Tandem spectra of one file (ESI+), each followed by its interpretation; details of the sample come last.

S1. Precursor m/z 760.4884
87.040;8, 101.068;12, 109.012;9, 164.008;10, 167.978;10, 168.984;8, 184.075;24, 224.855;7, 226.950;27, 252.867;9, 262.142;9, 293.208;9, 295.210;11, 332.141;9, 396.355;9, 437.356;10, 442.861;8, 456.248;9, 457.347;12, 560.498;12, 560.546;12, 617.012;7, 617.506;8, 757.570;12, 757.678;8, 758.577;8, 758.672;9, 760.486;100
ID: Formula only (level 4): ion C43H71NO8P+; adduct uncertain. Elutes at 12.6 min.
Fragment ions: 109.012 C2H5O5+ | 262.142 C15H20NO3+ | 293.208 C18H29O3+ | 456.248 C23H39NO6P+ | 760.486 C43H71NO8P+ precursor

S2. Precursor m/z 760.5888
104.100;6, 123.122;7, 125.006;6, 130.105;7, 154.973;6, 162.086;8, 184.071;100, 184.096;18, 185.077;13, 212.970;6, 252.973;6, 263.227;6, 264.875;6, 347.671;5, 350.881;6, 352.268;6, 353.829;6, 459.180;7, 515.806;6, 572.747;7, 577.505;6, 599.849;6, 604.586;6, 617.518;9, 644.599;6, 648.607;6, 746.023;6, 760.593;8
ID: Fragments are those of a phosphatidylcholine. Mass fits PC 34:1, C42H82NO8P, as [M+H]+. Elutes at 13.3 min.
Fragment ions: 154.973 C2H4O6P+ | 184.096 C9H14NO3+

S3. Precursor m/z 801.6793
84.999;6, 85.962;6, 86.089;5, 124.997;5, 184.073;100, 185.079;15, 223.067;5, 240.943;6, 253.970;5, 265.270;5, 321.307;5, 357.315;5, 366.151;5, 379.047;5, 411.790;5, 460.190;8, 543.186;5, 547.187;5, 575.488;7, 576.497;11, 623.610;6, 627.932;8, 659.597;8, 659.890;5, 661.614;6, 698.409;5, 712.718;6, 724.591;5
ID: Lipid: SM 41:1;O2 (C46H93N2O6P, [M+H]+). Only the total of carbons and double bonds is known. Elutes at 13.3 min.
Fragment ions: 124.997 C4HN2O3+ | 357.315 C25H41O+ | 575.488 C32H68N2O4P+

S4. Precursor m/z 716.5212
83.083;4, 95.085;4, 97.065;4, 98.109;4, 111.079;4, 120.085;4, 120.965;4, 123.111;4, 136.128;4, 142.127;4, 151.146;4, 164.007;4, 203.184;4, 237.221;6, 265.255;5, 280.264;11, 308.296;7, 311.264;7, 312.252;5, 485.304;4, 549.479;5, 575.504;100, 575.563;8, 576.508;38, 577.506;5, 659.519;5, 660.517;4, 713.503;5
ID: Fragments are those of a phosphatidylethanolamine. Mass fits PE 34:2, C39H74NO8P, as [M+H]+. Elutes at 12.1 min.
Fragment ions: 151.146 C11H19+ | 237.221 C16H29O+ | 280.264 C18H34NO+ | 308.296 C20H38NO+ | 312.252 C18H34NO3+ | 575.504 C37H67O4+

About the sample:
Species named by the depositors: Homo sapiens
Mass spectrometer: maXis
Preparation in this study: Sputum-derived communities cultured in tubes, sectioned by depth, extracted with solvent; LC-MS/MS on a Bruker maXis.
Sample: material: sputum culture section; treatment: untreated
Study: 3D WinCF Tubes
Keywords: cystic fibrosis
